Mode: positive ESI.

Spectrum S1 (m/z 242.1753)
79.055:5 "C6H7+";81.070:18 "C6H9+";83.049:3;83.086:7 "C6H11+";91.054:5 "C7H7+";93.070:7 "C7H9+";95.086:29 "C7H11+";97.065:7 "C6H9O+";97.101:4;99.081:3;105.070:12 "C8H9+";107.086:6 "C8H11+";109.065:5 "C7H9O+";111.044:3;111.080:5 "C7H11O+";119.086:17 "C9H11+";121.101:10 "C9H13+";123.080:15 "C8H11O+";129.070:4 "C10H9+";133.101:14 "C10H13+";135.117:12 "C10H15+";137.133:16 "C10H17+";143.086:3;145.101:2;147.117:10 "C11H15+";149.133:4 "C11H17+";161.133:100 "C12H17+";171.117:24 "C13H15+";179.143:65 "C12H19O+";189.127:42 "C13H17O+";197.153:3;207.138:33 "C13H19O2+";224.165:11 "C13H22NO2+";225.149:19 "C13H21O3+";231.159:7;242.175:42 "C13H24NO3+ (precursor)"
Result: Ion formula C13H24NO3+; adduct and structure open. (p = 0.99). Retention time: 196 s.

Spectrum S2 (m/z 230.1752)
79.054:1;81.070:5 "C6H9+";83.086:7 "C6H11+";93.070:5 "C7H9+";95.086:3;97.065:3;97.101:1;100.076:2;107.086:4 "C8H11+";109.101:2;111.080:3;114.091:2;121.101:4;135.117:1;149.133:20 "C11H17+";159.117:3;166.159:23 "C11H20N+";167.143:9 "C11H19O+";177.127:3;184.170:7 "C11H22NO+";194.154:6 "C12H20NO+";195.138:4;212.165:100 "C12H22NO2+";213.149:3
Result: Ion C12H24NO3+, likely [M+H]+ of C12H23NO3; structure open. (p = 0.98). Retention time: 203 s.
Structure candidates for C12H23NO3 [M+H]+, most likely first: 12-amino-12-oxododecanoic acid, NC(=O)CCCCCCCCCCC(=O)O (in silico), p=0.21; none of these, p=0.79

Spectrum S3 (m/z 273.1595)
81.070:3;88.039:4 "C3H6NO2+";93.070:2;105.070:2;117.055:2;123.080:3;144.081:2;146.060:17 "C9H8NO+";149.133:2;179.142:2;184.112:2;188.070:4;209.152:3;214.123:25 "C14H16NO+";256.133:100 "C16H18NO2+"
Result: Ion formula C16H21N2O2+; adduct and structure open. (p = 1.00). Retention time: 198 s.

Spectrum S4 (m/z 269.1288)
123.080:3;153.055:3;167.073:10 "C12H9N+•";181.088:2;182.097:14 "C13H12N+";192.081:4;193.089:6;196.112:5 "C14H14N+";198.149:2;206.095:4;207.104:3;208.113:5 "C15H14N+";210.092:61 "C14H12NO+";223.122:3;234.092:3;251.126:1;252.102:100 "C16H14NO2+"
Result: Ion C16H17N2O2+, likely [M+H]+ of C16H16N2O2; structure open. Class: Indoles and derivatives. (p = 0.97). Retention time: 190 s.

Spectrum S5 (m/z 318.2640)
81.070:4;86.097:3;93.070:3;95.085:5 "C7H11+";97.065:6 "C6H9O+";109.101:6 "C8H13+";121.101:7 "C9H13+";123.081:15 "C8H11O+";123.117:3;130.065:3;137.095:4 "C9H13O+";147.117:7 "C11H15+";181.122:4;193.164:3;237.185:58 "C15H25O2+";239.165:4;255.195:100 "C15H27O3+"
Result: Ion formula C17H36NO4+; adduct and structure open. (p = 0.99). Retention time: 197 s.

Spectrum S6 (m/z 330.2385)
86.097:84 "C5H12N+";115.087:32 "C5H11N2O+";123.080:1;124.087:1;129.102:4 "C6H13N2O+";132.102:5 "C6H14NO2+";143.082:16 "C6H11N2O2+";157.134:8 "C8H17N2O+";174.149:6 "C9H20NO2+";185.129:3;188.165:100 "C10H22NO2+";197.116:1;198.091:1;199.094:3;207.124:2;224.127:4;229.105:3;230.108:4;242.136:1;256.168:1;259.201:13 "C13H27N2O3+";270.132:1
Result: Ion C16H32N3O4+, likely [M+H]+ of C16H31N3O4; structure open. Class: Polypeptides. (p = 0.98). Retention time: 191 s.

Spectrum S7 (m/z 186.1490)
81.070:6 "C6H9+";84.045:2;84.081:13 "C5H10N+";84.960:8;85.963:1;86.097:23 "C5H12N+";88.039:6 "C3H6NO2+";91.054:1;93.070:19 "C7H9+";98.097:2;107.086:2;109.101:2;122.049:3;122.105:2;126.055:8;130.086:18 "C6H12NO2+";130.159:3;131.055:2;133.101:13 "C10H13+";140.144:100 "C9H18N+";144.066:2;144.139:2;151.111:2;154.074:2;158.154:2;163.115:2;169.122:2;186.149:51 "C10H20NO2+ (precursor)"
Result: Ion formula C10H20NO2+; adduct and structure open. Class: Carboxylic acids and derivatives. (p = 1.00). Retention time: 190 s.

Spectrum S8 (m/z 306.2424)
91.054:37 "C7H7+";132.081:1;178.086:1;214.180:22 "C12H24NO2+";306.242:100 "C19H32NO2+ (precursor)"
Result: Ion formula C19H32NO2+; adduct and structure open. (p = 1.00). Retention time: 197 s.

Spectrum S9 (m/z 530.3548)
85.065:3;86.097:14;87.044:23 "C4H7O2+";89.060:100 "C4H9O2+";99.080:2;101.060:6 "C5H9O2+";107.070:2;117.091:2;121.977:2;129.091:9 "C7H13O2+";131.070:3;133.086:80 "C6H13O3+";143.107:14 "C8H15O2+";144.081:3;169.122:2;173.117:3;175.096:3;177.112:29 "C8H17O4+";185.165:2;187.132:14;188.071:2;205.099:2;221.139:3;227.175:6;304.166:2;322.963:1;415.253:8 "C18H39O10+";455.292:2;496.311:2;513.327:8 "C24H49O11+";519.465:2
Result: Ion C24H52NO11+, likely [M+NH4]+ of C24H48O11; structure open. (p = 0.97). Retention time: 190 s.

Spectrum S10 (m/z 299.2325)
84.081:1;86.097:10 "C5H12N+";105.070:1;130.086:4;140.143:19 "C9H18N+";158.154:1;186.149:100 "C10H20NO2+";199.074:1;299.237:4
Result: Formula only (level 4): C16H30N2O3, [M+H]+. Retention time: 200 s.

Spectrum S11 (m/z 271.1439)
81.070:2;93.070:1;95.086:2;97.065:1;107.086:2;109.101:1;127.076:2;133.101:1;135.117:3;141.055:1;146.060:6 "C9H8NO+";153.127:3;168.081:3;169.089:6;170.060:1;180.080:1;181.088:1;182.096:1;184.112:9 "C13H14N+";194.097:4;194.118:1;195.104:5;196.112:1;197.083:3;198.128:13 "C14H16N+";208.112:3;209.120:2;210.129:2;212.107:34 "C14H14NO+";225.139:3;235.169:1;236.107:2;253.134:1;253.180:11;254.118:100 "C16H16NO2+";271.148:2 "C16H19N2O2+ (precursor)"
Result: Ion C16H19N2O2+, likely [M+H]+ of C16H18N2O2; structure open. (p = 0.92). Retention time: 194 s.
Structure candidates for C16H18N2O2 [M+H]+, most likely first: C=C(C)C=Cc1cccc2[nH]cc(CC(N)C(=O)O)c12, p=0.13; C=C(C)C=Cc1cccc2c(CC(N)C(=O)O)c[nH]c12 (in silico), p=0.08; C=C(C)C=Cc1ccc2[nH]cc(CC(N)C(=O)O)c2c1 (in silico), p=0.03; none of these, p=0.76

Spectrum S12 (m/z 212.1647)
79.054:5 "C6H7+";81.070:19 "C6H9+";83.086:28 "C6H11+";84.081:2;85.065:3;86.060:4 "C4H8NO+";86.097:2;93.070:19 "C7H9+";95.086:9 "C7H11+";96.081:3;97.065:9 "C6H9O+";97.101:4 "C7H13+";100.076:7 "C5H10NO+";107.086:15 "C8H11+";109.101:6 "C8H13+";110.097:4 "C7H12N+";111.080:11 "C7H11O+";114.091:7 "C6H12NO+";121.101:11 "C9H13+";123.117:3 "C9H15+";124.112:3;125.096:3;125.133:3;128.107:3 "C7H14NO+";133.101:2;135.117:4 "C10H15+";142.159:2;149.133:56 "C11H17+";159.117:8 "C12H15+";166.159:73 "C11H20N+";167.143:19 "C11H19O+";177.128:4 "C12H17O+";184.170:14 "C11H22NO+";194.154:9 "C12H20NO+";195.138:2;212.165:100 "C12H22NO2+ (precursor)"
Result: Ion formula C12H22NO2+; adduct and structure open. (p = 1.00). Retention time: 203 s.

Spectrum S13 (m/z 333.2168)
86.097:5 "C5H12N+";120.081:7 "C8H10N+";140.143:14 "C9H18N+";174.128:30 "C12H16N+";220.133:100 "C13H18NO2+";269.191:2;287.200:2;315.195:3;333.216:12 "C19H29N2O3+ (precursor)"
Result: Level 4: C19H28N2O3 | [M+H]+. Retention time: 196 s.

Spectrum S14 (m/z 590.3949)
79.106:3;86.097:83 "C5H12N+";89.060:3;120.081:6 "C8H10N+";138.824:2;166.086:5 "C9H12NO2+";185.165:70 "C10H21N2O+";199.182:3;213.087:12 "C9H13N2O4+";213.160:100 "C11H21N2O2+";227.177:3;233.923:3;263.241:2;265.155:13 "C14H21N2O3+";268.202:3;276.060:2;281.221:3;312.229:4 "C16H30N3O3+";326.244:40 "C17H32N3O3+";360.156:4 "C18H22N3O5+";397.317:3;425.312:10 "C22H41N4O4+"
Result: Ion C31H52N5O6+, likely [M+H]+ of C31H51N5O6; structure open. (p = 0.95). Retention time: 198 s.

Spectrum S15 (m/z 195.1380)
79.054:7 "C6H7+";81.070:14 "C6H9+";83.086:6 "C6H11+";85.065:9 "C5H9O+";89.060:11;91.054:4 "C7H7+";93.070:22 "C7H9+";95.049:2;95.085:10 "C7H11+";97.065:3;99.080:2;105.070:4 "C8H9+";107.086:21 "C8H11+";109.065:2;109.101:16 "C8H13+";111.081:13 "C7H11O+";117.070:2;119.086:19 "C9H11+";121.101:79 "C9H13+";123.081:2;131.086:2;133.101:3;135.044:7;135.081:2;135.117:23 "C10H15+";136.048:13;137.096:100 "C9H13O+";149.133:29 "C11H17+";153.091:2;153.127:5 "C10H17O+";159.117:13 "C12H15+";167.163:5;177.090:2;177.127:41 "C12H17O+";177.164:6;195.138:48 "C12H19O2+ (precursor)"
Result: Ion formula C12H19O2+; adduct and structure open. (p = 1.00). Retention time: 203 s.
Structure candidates for C12H18O2 [M+H]+, most likely first: 3,4,4-trimethyl-5-(2-oxopropyl)cyclohex-2-en-1-one, CC(=O)CC1CC(=O)C=C(C)C1(C)C, p=0.11; 7,7-dimethyl-1-(2-oxopropyl)bicyclo[2.2.1]heptan-2-one, CC(=O)CC12CCC(CC1=O)C2(C)C, p=0.07; none of these, p=0.82

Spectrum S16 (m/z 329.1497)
83.049:100 "C5H7O+";86.096:1;88.039:1;98.984:1;159.092:4;170.060:2;188.070:1;198.091:1;200.107:1;201.103:3;212.107:25 "C14H14NO+";212.147:1;214.123:3;223.123:1;228.102:17 "C14H14NO2+";241.134:35 "C15H17N2O+";252.102:3;265.134:1;266.117:1;269.128:5 "C16H17N2O2+";270.112:91 "C16H16NO3+";283.144:28 "C17H19N2O2+";287.139:15 "C16H19N2O3+";311.138:3;312.122:2;329.150:14 "C18H21N2O4+ (precursor)"
Result: Ion C18H21N2O4+, likely [M+H]+ of C18H20N2O4; structure open. Class: Carboxylic acids and derivatives. (p = 0.99). Retention time: 196 s.

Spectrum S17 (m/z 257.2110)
79.054:6 "C6H7+";81.070:28 "C6H9+";83.049:19 "C5H7O+";83.086:17 "C6H11+";85.065:5 "C5H9O+";91.054:9 "C7H7+";93.070:10 "C7H9+";95.086:31 "C7H11+";99.044:26 "C5H7O2+";101.060:28 "C5H9O2+";105.070:15 "C8H9+";107.085:16 "C8H11+";109.065:7 "C7H9O+";109.101:19 "C8H13+";119.086:6 "C9H11+";121.101:17 "C9H13+";123.117:5 "C9H15+";127.075:81 "C7H11O2+";133.101:21 "C10H13+";135.117:9 "C10H15+";140.068:8;147.117:20;149.133:8;151.112:7;161.133:6 "C12H17+";187.077:4;193.102:5;196.112:21;210.843:4;211.028:18;211.112:18;229.040:7;239.176:16;239.200:100 "C15H27O2+";240.111:5;257.209:33 "C15H29O3+ (precursor)"
Result: Ion formula C15H29O3+; adduct and structure open. (p = 0.95). Retention time: 194 s.

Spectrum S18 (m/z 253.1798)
79.055:5 "C6H7+";81.070:14 "C6H9+";83.086:9 "C6H11+";91.054:7 "C7H7+";93.070:14 "C7H9+";95.049:16 "C6H7O+";95.086:23 "C7H11+";97.065:4 "C6H9O+";105.070:9 "C8H9+";107.086:15 "C8H11+";109.101:21 "C8H13+";115.039:35 "C5H7O3+";119.086:17 "C9H11+";121.102:8 "C9H13+";123.044:24 "C7H7O2+";123.080:7 "C8H11O+";123.117:9 "C9H15+";129.054:6 "C6H9O3+";133.101:19 "C10H13+";135.117:6 "C10H15+";137.097:7 "C9H13O+";141.055:100 "C7H9O3+";143.070:5 "C7H11O3+";143.086:4;147.080:5;147.117:5 "C11H15+";161.096:6;161.133:6 "C12H17+";163.148:5 "C12H19+";165.091:8 "C10H13O2+";179.106:5 "C11H15O2+";189.164:8 "C14H21+";199.148:8 "C15H19+";217.159:10 "C15H21O+";235.170:9 "C15H23O2+";253.179:35 "C15H25O3+ (precursor)"
Result: Ion C15H25O3+, likely [M+H]+ of C15H24O3; structure open. (p = 0.85). Retention time: 194 s.

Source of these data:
Sample origin: Amycolatopsis
Mass spectrometer: Q-Exactive
Preparation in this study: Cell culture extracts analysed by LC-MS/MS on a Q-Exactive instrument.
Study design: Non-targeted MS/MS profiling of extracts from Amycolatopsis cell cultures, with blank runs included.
Method: Q-Exactive LC-MS/MS
Material: cell culture extract
Data set: Amycolatopsis Extracts
